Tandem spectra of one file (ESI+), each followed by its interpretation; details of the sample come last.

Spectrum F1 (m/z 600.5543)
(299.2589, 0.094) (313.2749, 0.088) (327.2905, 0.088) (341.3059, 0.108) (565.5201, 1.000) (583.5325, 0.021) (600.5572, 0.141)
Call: Ion formula probably C36H74NO5+. It comes off at 8.1 min.

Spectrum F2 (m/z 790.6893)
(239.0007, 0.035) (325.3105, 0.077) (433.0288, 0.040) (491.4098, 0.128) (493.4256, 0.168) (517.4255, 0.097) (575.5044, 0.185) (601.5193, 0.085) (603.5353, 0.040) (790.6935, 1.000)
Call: Lipid: TG 46:3 (C49H88O6, [M+NH4]+). It comes off at 9.6 min.

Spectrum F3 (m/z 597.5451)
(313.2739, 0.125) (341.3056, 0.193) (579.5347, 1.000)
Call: C37H73O5+; most likely C37H72O5 as [M+H]+. No structure assigned. Likely class: Glycerolipids. It comes off at 8.4 min.

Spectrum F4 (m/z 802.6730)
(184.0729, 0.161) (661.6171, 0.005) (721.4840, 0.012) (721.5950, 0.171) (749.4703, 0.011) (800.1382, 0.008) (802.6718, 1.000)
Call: Level 3: PC O-38:1 | C46H92NO7P | [M+H]+. It comes off at 8.3 min.

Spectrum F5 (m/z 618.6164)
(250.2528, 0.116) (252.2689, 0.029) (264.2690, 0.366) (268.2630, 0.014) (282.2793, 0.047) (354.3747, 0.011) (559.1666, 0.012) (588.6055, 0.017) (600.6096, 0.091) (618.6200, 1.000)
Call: Cer 41:1;O2, C41H81NO3, [M+H-H2O]+; ceramide by its class-specific fragments. It comes off at 8.7 min.

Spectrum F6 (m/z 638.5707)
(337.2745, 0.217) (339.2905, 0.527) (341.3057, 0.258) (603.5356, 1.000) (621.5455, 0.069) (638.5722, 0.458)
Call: [M+NH4]+ of DG 36:2, C39H72O5 (rule-based lipid annotation). Only the total of carbons and double bonds is known. It comes off at 8.1 min.

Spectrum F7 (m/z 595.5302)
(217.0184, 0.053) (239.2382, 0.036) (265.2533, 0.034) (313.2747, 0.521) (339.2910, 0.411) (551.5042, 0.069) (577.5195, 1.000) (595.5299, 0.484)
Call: Composition C37H71O5+; not identified further. Likely class: Glycerolipids. It comes off at 7.9 min.

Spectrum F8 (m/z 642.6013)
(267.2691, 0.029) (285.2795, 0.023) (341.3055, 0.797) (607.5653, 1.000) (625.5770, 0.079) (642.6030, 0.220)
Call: diacylglycerol; DG 18:0_18:0; C39H76O5; [M+NH4]+. It comes off at 8.7 min.

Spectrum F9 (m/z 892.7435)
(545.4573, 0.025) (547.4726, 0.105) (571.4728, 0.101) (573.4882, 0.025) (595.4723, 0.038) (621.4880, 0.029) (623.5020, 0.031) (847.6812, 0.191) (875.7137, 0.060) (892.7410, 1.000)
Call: Lipid: TG 54:8 (C57H94O6, [M+NH4]+). It comes off at 9.8 min.

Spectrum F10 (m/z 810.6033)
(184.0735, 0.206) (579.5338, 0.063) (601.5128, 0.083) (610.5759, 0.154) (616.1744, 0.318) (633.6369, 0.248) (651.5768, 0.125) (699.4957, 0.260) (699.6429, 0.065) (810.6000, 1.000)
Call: PC 38:4, C46H84NO8P, [M+H]+; phosphatidylcholine by its class-specific fragments. Sum composition; the individual chains are not resolved. It comes off at 8.9 min.

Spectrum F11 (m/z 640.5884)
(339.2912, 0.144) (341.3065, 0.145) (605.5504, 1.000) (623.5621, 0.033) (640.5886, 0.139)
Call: C39H78NO5+; most likely C39H74O5 as [M+NH4]+. No structure assigned. It comes off at 8.5 min.

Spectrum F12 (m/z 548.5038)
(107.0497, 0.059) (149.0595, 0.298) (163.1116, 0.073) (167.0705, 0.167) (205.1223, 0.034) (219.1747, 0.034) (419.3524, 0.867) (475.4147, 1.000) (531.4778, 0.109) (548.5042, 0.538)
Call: Composition C35H66NO3+; not identified further. Likely class: Fatty Acyls. It comes off at 8.1 min.

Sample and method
Species: Mus musculus
Sample: method: QTOF positive mode; treatment: control diet (maternal); material: plasma; time: 10.4 months of age
Dataset: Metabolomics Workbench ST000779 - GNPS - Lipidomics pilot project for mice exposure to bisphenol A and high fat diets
